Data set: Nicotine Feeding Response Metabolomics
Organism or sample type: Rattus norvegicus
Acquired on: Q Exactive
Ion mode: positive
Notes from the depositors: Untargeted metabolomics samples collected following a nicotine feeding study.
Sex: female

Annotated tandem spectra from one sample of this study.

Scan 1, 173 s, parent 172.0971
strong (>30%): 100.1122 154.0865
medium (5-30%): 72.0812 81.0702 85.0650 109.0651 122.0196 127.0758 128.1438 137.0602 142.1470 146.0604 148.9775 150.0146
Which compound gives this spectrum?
Composition C8H14NO3+; not identified further. (p = 1.00).
Fragment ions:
72.0812 C4H10N+
81.0702 C6H9+ (loss of C2H5NO3)
85.0650 C5H9O+ (loss of C3H5NO2)
100.1122 C6H14N+ (loss of C2O3)
109.0651 C7H9O+ (loss of CH5NO2)
127.0758 C7H11O2+ (loss of CH3NO)
137.0602 C8H9O2+ (loss of H2O + NH3)
154.0865 C8H12NO2+ (loss of H2O)

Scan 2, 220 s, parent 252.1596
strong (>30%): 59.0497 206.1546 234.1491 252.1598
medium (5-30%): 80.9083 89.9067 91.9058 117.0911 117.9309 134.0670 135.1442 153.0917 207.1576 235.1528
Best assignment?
Composition C14H22NO3+; not identified further. (p = 0.95).
Fragment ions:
59.0497 C3H7O+
117.0911 C6H13O2+
153.0917 C9H13O2+ (loss of C5H9NO)
206.1546 C13H20NO+ (loss of CH2O2)
234.1491 C14H20NO2+ (loss of H2O)
252.1598 C14H22NO3+ (precursor)

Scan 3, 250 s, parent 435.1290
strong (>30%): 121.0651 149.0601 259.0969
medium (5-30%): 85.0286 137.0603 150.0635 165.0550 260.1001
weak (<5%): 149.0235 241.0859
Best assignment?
Ion C21H23O10+, likely [M+H]+ of C21H22O10; structure open. (p = 0.94).
Fragment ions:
85.0286 C4H5O2+
121.0651 C8H9O+
137.0603 C8H9O2+
149.0235 C8H5O3+
149.0601 C9H9O2+
165.0550 C9H9O3+
241.0859 C15H13O3+
259.0969 C15H15O4+
Ranked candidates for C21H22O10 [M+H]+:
0.23 CC(C(=O)c1ccc(OC2OC(C(=O)O)C(O)C(O)C2O)cc1O)c1ccc(O)cc1
0.77 not listed

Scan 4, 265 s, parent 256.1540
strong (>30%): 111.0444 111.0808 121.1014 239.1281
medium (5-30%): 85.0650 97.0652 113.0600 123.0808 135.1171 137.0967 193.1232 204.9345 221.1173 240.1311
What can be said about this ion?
Ion C13H22NO4+, likely [M+NH4]+ of C13H18O4; structure open. (p = 0.94).
Fragment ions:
85.0650 C5H9O+
97.0652 C6H9O+
111.0444 C6H7O2+
111.0808 C7H11O+
113.0600 C6H9O2+
121.1014 C9H13+
123.0808 C8H11O+
135.1171 C10H15+
137.0967 C9H13O+
193.1232 C12H17O2+ (loss of CH5NO2)
221.1173 C13H17O3+ (loss of H2O + NH3)
239.1281 C13H19O4+ (loss of NH3)

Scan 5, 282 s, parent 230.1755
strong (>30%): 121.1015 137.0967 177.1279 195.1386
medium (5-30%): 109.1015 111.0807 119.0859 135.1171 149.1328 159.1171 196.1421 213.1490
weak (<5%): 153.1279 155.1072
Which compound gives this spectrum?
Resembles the [M+NH4]+ spectrum of 2-((1S)-1-Hydroxypentyl)-4-methoxy-2,3-dihydropyran-6-one (CCCCC(O)C1CC(OC)=CC(=O)O1, m/z 232.1543); the precursor differs by +CH2 -O. 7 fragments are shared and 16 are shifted. That gives C12H20O3 ([M+NH4]+). The scaffold is a hypothesis.
Fragment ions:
109.1015 C8H13+
111.0807 C7H11O+
119.0859 C9H11+
121.1015 C9H13+
135.1171 C10H15+ (loss of C2H9NO3)
137.0967 C9H13O+ (loss of C3H11NO2)
149.1328 C11H17+ (loss of CH7NO3)
153.1279 C10H17O+ (loss of C2H7NO2)
155.1072 C9H15O2+ (loss of C3H9NO)
177.1279 C12H17O+ (loss of 2 H2O + NH3)
195.1386 C12H19O2+ (loss of H2O + NH3)
213.1490 C12H21O3+ (loss of NH3)

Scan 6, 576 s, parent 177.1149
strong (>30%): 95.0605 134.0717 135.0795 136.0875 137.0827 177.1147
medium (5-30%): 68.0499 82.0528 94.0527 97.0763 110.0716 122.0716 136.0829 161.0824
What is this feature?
Composition C9H13N4+; not identified further. (p = 0.91).
Fragment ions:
68.0499 C4H6N+
94.0527 C5H6N2+•
95.0605 C5H7N2+ (loss of C4H6N2)
97.0763 C5H9N2+ (loss of C4H4N2)
110.0716 C5H8N3+ (loss of C4H5N)
122.0716 C6H8N3+ (loss of C3H5N)
134.0717 C7H8N3+ (loss of C2H5N)
135.0795 C7H9N3+•
136.0875 C7H10N3+ (loss of C2H3N)
137.0827 C6H9N4+ (loss of C3H4)
161.0824 C8H9N4+ (loss of CH4)
177.1147 C9H13N4+ (precursor)
